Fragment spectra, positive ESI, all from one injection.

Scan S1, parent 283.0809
#1 peak 55.055 3
#2 peak 57.071 4 <C4H9+>
#3 peak 67.055 3
#4 peak 69.071 5 <C5H9+>
#5 peak 79.055 3
#6 peak 81.070 4 <C6H9+>
#7 peak 83.086 5 <C6H11+>
#8 peak 89.060 6 <C4H9O2+>
#9 peak 91.055 14 <C7H7+>
#10 peak 93.070 3
#11 peak 95.086 3
#12 peak 97.102 3
#13 peak 107.049 3
#14 peak 119.049 25 <C8H7O+>
#15 peak 133.086 3
#16 peak 138.091 7
#17 peak 147.044 100 <C9H7O2+>
#18 peak 148.048 3
Which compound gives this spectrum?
C13H15O7+; most likely C13H14O7 as [M+H]+. No structure assigned. Collision energy 27.5.
Structure candidates for C13H14O7 [M+H]+, most likely first: 0.06 O=C(C=Cc1ccc(O)cc1)OCC(O)C(O)C(=O)O (in silico) | 0.04 O=C(C=Cc1ccc(O)cc1)OC(C(=O)O)C(O)CO (in silico) | 0.04 O=C(C=Cc1ccc(O)cc1)OC(CO)C(O)C(=O)O (in silico) | 0.86 other

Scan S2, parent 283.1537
#1 peak 55.055 11 <C4H7+>
#2 peak 57.034 13 <C3H5O+>
#3 peak 67.055 15 <C5H7+>
#4 peak 79.055 25 <C6H7+>
#5 peak 81.071 21 <C6H9+>
#6 peak 91.055 10 <C7H7+>
#7 peak 93.070 33 <C7H9+>
#8 peak 95.086 35 <C7H11+>
#9 peak 107.050 11 <C7H7O+>
#10 peak 107.086 26 <C8H11+>
#11 peak 119.086 10 <C9H11+>
#12 peak 121.101 14 <C9H13+>
#13 peak 135.117 43 <C10H15+>
#14 peak 145.101 26 <C11H13+>
#15 peak 163.112 53 <C11H15O+>
#16 peak 181.122 13 <C11H17O2+>
#17 peak 227.128 100 <C12H19O4+ (loss of C3H4O)>
#18 peak 283.154 34 <C15H23O5+ precursor>
Identity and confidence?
C15H23O5+; most likely C15H22O5 as [M+H]+. No structure assigned. Collision energy 27.5.

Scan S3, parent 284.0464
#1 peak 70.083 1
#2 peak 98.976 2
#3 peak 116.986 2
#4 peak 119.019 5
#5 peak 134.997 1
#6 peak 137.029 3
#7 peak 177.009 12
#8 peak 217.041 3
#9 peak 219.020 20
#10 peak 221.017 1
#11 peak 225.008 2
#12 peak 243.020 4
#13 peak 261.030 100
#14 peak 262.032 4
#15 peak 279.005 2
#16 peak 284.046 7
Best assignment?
No annotation. Collision energy 27.5.

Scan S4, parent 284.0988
#1 peak 98.976 1
#2 peak 110.035 1
#3 peak 128.045 1
#4 peak 135.030 3
#5 peak 152.057 100 <C5H6N5O+>
#6 peak 153.041 7 <C5H5N4O2+>
#7 peak 261.030 2
What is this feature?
C10H14N5O5+; most likely C10H13N5O5 as [M+H]+. No structure assigned. Class: Purine nucleosides. Collision energy 27.5.
Structure candidates for C10H13N5O5 [M+H]+, most likely first: 0.43 Guanosine, Nc1nc2c(ncn2C2OC(CO)C(O)C2O)c(=O)[nH]1 | 0.57 other

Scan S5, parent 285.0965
#1 peak 69.035 42
#2 peak 85.030 23
#3 peak 107.049 20 <C7H7O+>
#4 peak 111.044 21 <C6H7O2+>
#5 peak 121.065 15 <C8H9O+>
#6 peak 135.044 81 <C8H7O2+>
#7 peak 139.039 39 <C7H7O3+>
#8 peak 151.039 83 <C8H7O3+>
#9 peak 161.060 17 <C10H9O2+>
#10 peak 163.039 68 <C9H7O3+>
#11 peak 177.054 35 <C10H9O3+>
#12 peak 181.049 100 <C9H9O4+>
#13 peak 189.054 35 <C11H9O3+ (loss of C2H8O4)>
#14 peak 203.070 23 <C12H11O3+ (loss of CH6O4)>
#15 peak 205.049 81 <C11H9O4+ (loss of C2H8O3)>
#16 peak 231.065 97 <C13H11O4+ (loss of 3 H2O)>
#17 peak 249.075 94 <C13H13O5+ (loss of 2 H2O)>
#18 peak 285.094 30 <C13H17O7+ precursor>
Which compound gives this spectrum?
C13H17O7+; most likely C13H16O7 as [M+H]+. No structure assigned. Collision energy 27.5.

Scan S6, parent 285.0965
#1 peak 55.019 15 <C3H3O+>
#2 peak 69.034 51 <C4H5O+>
#3 peak 85.029 27 <C4H5O2+>
#4 peak 107.049 19 <C7H7O+>
#5 peak 111.044 23 <C6H7O2+>
#6 peak 121.065 16 <C8H9O+>
#7 peak 135.044 78 <C8H7O2+>
#8 peak 139.039 40 <C7H7O3+>
#9 peak 151.039 79 <C8H7O3+>
#10 peak 163.039 65 <C9H7O3+>
#11 peak 177.054 35 <C10H9O3+>
#12 peak 181.049 100 <C9H9O4+>
#13 peak 189.054 36 <C11H9O3+ (loss of C2H8O4)>
#14 peak 203.070 22 <C12H11O3+ (loss of CH6O4)>
#15 peak 205.049 81 <C11H9O4+ (loss of C2H8O3)>
#16 peak 231.065 98 <C13H11O4+ (loss of 3 H2O)>
#17 peak 249.076 98 <C13H13O5+ (loss of 2 H2O)>
#18 peak 285.094 29 <C13H17O7+ precursor>
Annotation?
C13H17O7+; most likely C13H16O7 as [M+H]+. No structure assigned. Collision energy 27.5.

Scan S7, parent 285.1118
#1 peak 105.070 2
#2 peak 137.060 2
#3 peak 146.036 2
#4 peak 161.060 14 <C10H9O2+>
#5 peak 165.070 20 <C13H9+>
#6 peak 181.064 3
#7 peak 182.073 8
#8 peak 193.065 21 <C14H9O+ (loss of C3H8O3)>
#9 peak 194.072 3
#10 peak 210.067 15 <C14H10O2+•>
#11 peak 221.059 25 <C15H9O2+ (loss of C2H8O2)>
#12 peak 225.091 34 <C15H13O2+ (loss of C2H4O2)>
#13 peak 238.062 8
#14 peak 239.070 2
#15 peak 253.086 100 <C16H13O3+ (loss of CH4O)>
#16 peak 254.092 6
#17 peak 270.089 3
#18 peak 285.112 48 <C17H17O4+ precursor>
Which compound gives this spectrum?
The ion is C17H17O4+. Collision energy 27.5.

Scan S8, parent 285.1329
#1 peak 53.039 1
#2 peak 55.055 32 <C4H7+>
#3 peak 57.034 6 <C3H5O+>
#4 peak 83.050 100 <C5H7O+>
#5 peak 85.029 1
#6 peak 111.044 25 <C6H7O2+>
#7 peak 129.055 1
#8 peak 185.081 1
#9 peak 211.096 9 <C11H15O4+ (loss of C3H6O2)>
What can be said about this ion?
The ion is C14H21O6+. Collision energy 27.5.

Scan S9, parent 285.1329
#1 peak 55.055 30 <C4H7+>
#2 peak 57.034 5 <C3H5O+>
#3 peak 83.050 100 <C5H7O+>
#4 peak 84.053 1
#5 peak 101.060 1
#6 peak 111.044 24 <C6H7O2+>
#7 peak 129.055 1
#8 peak 211.096 10 <C11H15O4+ (loss of C3H6O2)>
Identity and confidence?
The ion is C14H21O6+. Collision energy 27.5.

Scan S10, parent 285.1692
#1 peak 55.055 22 <C4H7+>
#2 peak 57.034 38 <C3H5O+>
#3 peak 67.055 34 <C5H7+>
#4 peak 79.055 32 <C6H7+>
#5 peak 81.034 71 <C5H5O+>
#6 peak 81.070 41 <C6H9+>
#7 peak 83.086 28 <C6H11+>
#8 peak 85.029 61 <C4H5O2+>
#9 peak 91.055 39 <C7H7+>
#10 peak 93.070 24 <C7H9+>
#11 peak 95.050 32 <C6H7O+>
#12 peak 105.070 34 <C8H9+>
#13 peak 119.086 26 <C9H11+>
#14 peak 147.116 22 <C11H15+>
#15 peak 175.112 22 <C12H15O+>
#16 peak 193.122 75 <C12H17O2+ (loss of C3H8O3)>
#17 peak 211.133 52 <C12H19O3+ (loss of C3H6O2)>
#18 peak 285.169 100 <C15H25O5+ precursor>
What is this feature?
C15H25O5+; most likely C15H24O5 as [M+H]+. No structure assigned. Class: Fatty Acyls. Collision energy 27.5.
Structure candidates for C15H24O5 [M+H]+, most likely first: 0.11 O=C(CCCCCCCc1ccco1)OCC(O)CO (in silico) | 0.10 CCC=CCC1C(=O)CCC1CC(=O)OCC(O)CO | 0.79 other

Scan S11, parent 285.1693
#1 peak 55.055 25 <C4H7+>
#2 peak 57.034 48 <C3H5O+>
#3 peak 67.055 36 <C5H7+>
#4 peak 79.055 32 <C6H7+>
#5 peak 81.034 100 <C5H5O+>
#6 peak 81.070 48 <C6H9+>
#7 peak 83.086 28 <C6H11+>
#8 peak 85.029 71 <C4H5O2+>
#9 peak 91.055 50 <C7H7+>
#10 peak 93.070 31 <C7H9+>
#11 peak 95.050 43 <C6H7O+>
#12 peak 105.070 34 <C8H9+>
#13 peak 119.086 29 <C9H11+>
#14 peak 147.117 26 <C11H15+>
#15 peak 175.112 25 <C12H15O+>
#16 peak 193.122 91 <C12H17O2+ (loss of C3H8O3)>
#17 peak 211.133 53 <C12H19O3+ (loss of C3H6O2)>
#18 peak 285.169 99 <C15H25O5+ precursor>
What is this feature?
C15H25O5+; most likely C15H24O5 as [M+H]+. No structure assigned. Class: Fatty Acyls. Collision energy 27.5.
Structure candidates for C15H24O5 [M+H]+, most likely first: 0.11 O=C(CCCCCCCc1ccco1)OCC(O)CO (in silico) | 0.10 CCC=CCC1C(=O)CCC1CC(=O)OCC(O)CO | 0.79 other

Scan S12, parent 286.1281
#1 peak 85.029 2
#2 peak 106.065 100 <C7H8N+>
#3 peak 107.069 1
#4 peak 118.065 5 <C8H8N+>
#5 peak 124.076 1
#6 peak 130.065 1
Best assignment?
The ion is C13H20NO6+. Collision energy 27.5.
